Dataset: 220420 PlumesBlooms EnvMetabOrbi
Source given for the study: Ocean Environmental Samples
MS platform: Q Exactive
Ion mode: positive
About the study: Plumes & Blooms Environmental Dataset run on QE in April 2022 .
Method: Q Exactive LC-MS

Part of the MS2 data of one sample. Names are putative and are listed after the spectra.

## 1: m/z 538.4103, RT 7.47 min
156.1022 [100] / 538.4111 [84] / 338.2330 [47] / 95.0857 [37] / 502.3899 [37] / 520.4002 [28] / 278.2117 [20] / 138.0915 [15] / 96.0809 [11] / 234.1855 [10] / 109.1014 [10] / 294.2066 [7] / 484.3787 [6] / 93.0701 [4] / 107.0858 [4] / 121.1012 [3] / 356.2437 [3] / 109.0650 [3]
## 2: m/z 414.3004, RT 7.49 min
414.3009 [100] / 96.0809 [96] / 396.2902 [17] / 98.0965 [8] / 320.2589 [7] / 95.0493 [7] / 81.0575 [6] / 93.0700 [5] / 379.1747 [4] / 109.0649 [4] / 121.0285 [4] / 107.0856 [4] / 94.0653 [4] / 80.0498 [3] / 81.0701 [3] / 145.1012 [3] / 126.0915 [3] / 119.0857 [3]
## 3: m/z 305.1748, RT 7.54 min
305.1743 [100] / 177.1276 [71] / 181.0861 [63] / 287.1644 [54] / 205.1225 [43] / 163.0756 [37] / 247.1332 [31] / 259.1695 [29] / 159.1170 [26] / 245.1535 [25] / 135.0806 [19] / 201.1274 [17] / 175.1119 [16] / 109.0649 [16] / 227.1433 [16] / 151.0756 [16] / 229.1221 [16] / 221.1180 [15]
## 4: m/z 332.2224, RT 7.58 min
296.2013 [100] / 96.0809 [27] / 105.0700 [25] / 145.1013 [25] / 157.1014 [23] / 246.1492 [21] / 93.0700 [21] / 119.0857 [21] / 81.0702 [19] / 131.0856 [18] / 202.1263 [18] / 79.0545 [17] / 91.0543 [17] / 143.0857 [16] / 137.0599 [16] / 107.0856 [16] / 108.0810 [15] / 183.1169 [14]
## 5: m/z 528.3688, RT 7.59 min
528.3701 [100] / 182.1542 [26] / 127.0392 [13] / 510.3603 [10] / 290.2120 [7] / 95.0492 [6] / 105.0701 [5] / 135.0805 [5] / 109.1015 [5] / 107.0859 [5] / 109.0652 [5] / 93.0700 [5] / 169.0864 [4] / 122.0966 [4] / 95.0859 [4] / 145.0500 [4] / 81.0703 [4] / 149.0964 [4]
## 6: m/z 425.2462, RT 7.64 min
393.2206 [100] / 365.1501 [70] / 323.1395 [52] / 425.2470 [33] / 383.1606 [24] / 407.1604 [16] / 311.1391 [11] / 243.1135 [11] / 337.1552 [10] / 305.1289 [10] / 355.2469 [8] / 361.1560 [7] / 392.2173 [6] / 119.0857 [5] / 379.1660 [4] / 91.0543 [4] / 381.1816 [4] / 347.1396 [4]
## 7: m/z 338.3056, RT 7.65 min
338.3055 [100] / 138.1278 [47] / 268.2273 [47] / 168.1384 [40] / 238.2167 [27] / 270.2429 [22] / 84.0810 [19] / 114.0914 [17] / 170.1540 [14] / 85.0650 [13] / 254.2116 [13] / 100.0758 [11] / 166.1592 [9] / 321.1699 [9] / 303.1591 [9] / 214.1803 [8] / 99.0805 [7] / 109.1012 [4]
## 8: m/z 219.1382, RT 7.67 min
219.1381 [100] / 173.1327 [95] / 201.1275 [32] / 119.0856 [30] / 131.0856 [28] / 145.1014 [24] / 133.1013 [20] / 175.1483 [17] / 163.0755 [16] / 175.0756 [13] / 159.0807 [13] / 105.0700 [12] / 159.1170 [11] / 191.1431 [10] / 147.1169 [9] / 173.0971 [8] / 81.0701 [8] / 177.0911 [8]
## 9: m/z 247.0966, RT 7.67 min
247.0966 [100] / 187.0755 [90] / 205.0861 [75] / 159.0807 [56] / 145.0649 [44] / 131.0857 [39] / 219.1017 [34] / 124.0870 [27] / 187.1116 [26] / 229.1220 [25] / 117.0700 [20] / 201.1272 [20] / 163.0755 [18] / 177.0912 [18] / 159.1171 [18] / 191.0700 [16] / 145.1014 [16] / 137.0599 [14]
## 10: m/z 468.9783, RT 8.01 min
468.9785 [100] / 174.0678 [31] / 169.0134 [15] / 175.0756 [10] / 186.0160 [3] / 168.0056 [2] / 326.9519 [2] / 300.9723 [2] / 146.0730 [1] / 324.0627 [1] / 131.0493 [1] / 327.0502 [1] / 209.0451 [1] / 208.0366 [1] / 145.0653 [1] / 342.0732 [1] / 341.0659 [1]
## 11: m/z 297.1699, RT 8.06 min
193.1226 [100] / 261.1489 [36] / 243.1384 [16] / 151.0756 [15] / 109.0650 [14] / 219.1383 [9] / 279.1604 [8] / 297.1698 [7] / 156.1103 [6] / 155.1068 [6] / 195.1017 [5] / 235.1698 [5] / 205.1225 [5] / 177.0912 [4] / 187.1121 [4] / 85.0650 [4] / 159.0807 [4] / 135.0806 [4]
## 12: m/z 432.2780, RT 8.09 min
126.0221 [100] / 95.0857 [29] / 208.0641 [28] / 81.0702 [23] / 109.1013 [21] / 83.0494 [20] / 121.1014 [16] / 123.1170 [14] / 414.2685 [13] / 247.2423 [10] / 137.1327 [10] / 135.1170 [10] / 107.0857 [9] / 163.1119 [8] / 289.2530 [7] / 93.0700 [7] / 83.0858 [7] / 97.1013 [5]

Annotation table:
1 (538.4103): C31H56NO6+; most likely C31H55NO6 as [M+H]+. No structure assigned.
Fragment ions: 95.0857: C7H11+; 96.0809: C6H10N+; 109.1014: C8H13+; 138.0915: C8H12NO+; 156.1022: C8H14NO2+; 234.1855: C15H24NO+; 278.2117: C17H28NO2+; 294.2066: C17H28NO3+; 338.2330: C19H32NO4+; 484.3787: C31H50NO3+ (loss of 3 H2O); 502.3899: C31H52NO4+ (loss of 2 H2O); 520.4002: C31H54NO5+ (loss of H2O); 538.4111: precursor
2 (414.3004): Ion formula C26H40NO3+; adduct and structure open.
Fragment ions: 93.0700: C7H9+; 95.0493: C6H7O+; 96.0809: C6H10N+; 98.0965: C6H12N+; 109.0649: C7H9O+; 121.0285: C7H5O2+; 320.2589: C20H34NO2+ (loss of C6H6O); 396.2902: C26H38NO2+ (loss of H2O); 414.3009: precursor
3 (305.1748): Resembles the [M+H-2H2O]+ spectrum of Dihydroartemisinin (CC1CCC2C(C)C(O)OC3OC4(C)CCC1C32OO4, m/z 249.1485); the precursor differs by +C3H4O. That gives C18H25O4+. The formula is firmer than the structure.
Fragment ions: 109.0649: C7H9O+; 135.0806: C9H11O+; 151.0756: C9H11O2+; 175.1119: C12H15O+; 177.1276: C12H17O+; 181.0861: C10H13O3+; 201.1274: C14H17O+; 205.1225: C13H17O2+; 227.1433: C16H19O+ (loss of C2H6O3); 229.1221: C15H17O2+ (loss of C3H8O2); 245.1535: C16H21O2+ (loss of C2H4O2); 247.1332: C15H19O3+ (loss of C3H6O); 259.1695: C17H23O2+ (loss of CH2O2); 287.1644: C18H23O3+ (loss of H2O); 305.1743: precursor
4 (332.2224): Ion formula C20H30NO3+; adduct and structure open. (p = 1.00).
Fragment ions: 79.0545: C6H7+; 81.0702: C6H9+; 91.0543: C7H7+; 93.0700: C7H9+; 96.0809: C6H10N+; 105.0700: C8H9+; 107.0856: C8H11+; 108.0810: C7H10N+; 119.0857: C9H11+; 131.0856: C10H11+; 137.0599: C8H9O2+; 143.0857: C11H11+; 157.1014: C12H13+; 183.1169: C14H15+; 246.1492: C15H20NO2+ (loss of C5H10O); 296.2013: C20H26NO+ (loss of 2 H2O)
5 (528.3688): Ion formula C32H50NO5+; adduct and structure open. (p = 0.98).
Fragment ions: 81.0703: C6H9+; 93.0700: C7H9+; 95.0492: C6H7O+; 95.0859: C7H11+; 105.0701: C8H9+; 107.0859: C8H11+; 109.0652: C7H9O+; 109.1015: C8H13+; 122.0966: C8H12N+; 127.0392: C6H7O3+; 135.0805: C9H11O+; 145.0500: C6H9O4+; 149.0964: C10H13O+; 169.0864: C9H13O3+; 182.1542: C11H20NO+; 290.2120: C18H28NO2+; 528.3701: precursor
6 (425.2462): No annotation.
7 (338.3056): Ion formula C21H40NO2+; adduct and structure open. (p = 0.98).
Fragment ions: 84.0810: C5H10N+; 85.0650: C5H9O+; 99.0805: C6H11O+; 100.0758: C5H10NO+; 109.1012: C8H13+; 114.0914: C6H12NO+; 138.1278: C9H16N+; 166.1592: C11H20N+; 168.1384: C10H18NO+; 170.1540: C10H20NO+; 214.1803: C12H24NO2+; 238.2167: C15H28NO+; 254.2116: C15H28NO2+ (loss of C6H12); 268.2273: C16H30NO2+ (loss of C5H10); 270.2429: C16H32NO2+ (loss of C5H8); 338.3055: precursor
8 (219.1382): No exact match. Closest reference: parthenolide, C=C1C(=O)OC2C1CCC(C)=CCCC1(C)OC21 ([M+H-H2O]+ 231.1380), shifted by -12.0000 (-C). That gives C14H19O2+. The link is tentative.
Fragment ions: 81.0701: C6H9+; 105.0700: C8H9+; 119.0856: C9H11+; 131.0856: C10H11+ (loss of C4H8O2); 147.1169: C11H15+ (loss of C3H4O2); 159.0807: C11H11O+ (loss of C3H8O); 159.1170: C12H15+ (loss of C2H4O2); 163.0755: C10H11O2+ (loss of C4H8); 173.0971: C12H13O+ (loss of C2H6O); 173.1327: C13H17+ (loss of CH2O2); 175.0756: C11H11O2+ (loss of C3H8); 175.1483: C13H19+ (loss of CO2); 177.0911: C11H13O2+ (loss of C3H6); 191.1431: C13H19O+ (loss of CO); 201.1275: C14H17O+ (loss of H2O); 219.1381: precursor
9 (247.0966): Ion formula C14H15O4+; adduct and structure open. (p = 1.00).
Fragment ions: 117.0700: C9H9+; 131.0857: C10H11+; 137.0599: C8H9O2+; 145.0649: C10H9O+; 159.0807: C11H11O+ (loss of C3H4O3); 159.1171: C12H15+ (loss of C2O4); 163.0755: C10H11O2+ (loss of C4H4O2); 177.0912: C11H13O2+ (loss of C3H2O2); 187.0755: C12H11O2+ (loss of C2H4O2); 191.0700: C11H11O3+ (loss of C3H4O); 205.0861: C12H13O3+ (loss of C2H2O); 219.1017: C13H15O3+ (loss of CO); 247.0966: precursor
10 (468.9783): Unknown.
11 (297.1699): C16H25O5+; most likely C16H24O5 as [M+H]+. No structure assigned.
Fragment ions: 109.0650: C7H9O+; 151.0756: C9H11O2+; 155.1068: C9H15O2+; 177.0912: C11H13O2+; 187.1121: C13H15O+; 193.1226: C12H17O2+; 195.1017: C11H15O3+; 205.1225: C13H17O2+ (loss of C3H8O3); 219.1383: C14H19O2+ (loss of C2H6O3); 235.1698: C15H23O2+ (loss of CH2O3); 243.1384: C16H19O2+ (loss of 3 H2O); 261.1489: C16H21O3+ (loss of 2 H2O); 297.1698: precursor
12 (432.2780): Level 3: related to FA 20:3 amide of taurine, with +H2O (+18.0106 Da). Ion formula C22H42NO5S+. The scaffold is a hypothesis.
Fragment ions: 81.0702: C6H9+; 93.0700: C7H9+; 95.0857: C7H11+; 107.0857: C8H11+; 109.1013: C8H13+; 121.1014: C9H13+; 123.1170: C9H15+; 126.0221: C2H8NO3S+; 135.1170: C10H15+; 137.1327: C10H17+; 163.1119: C11H15O+; 208.0641: C7H14NO4S+; 289.2530: C20H33O+; 414.2685: C22H40NO4S+ (loss of H2O)
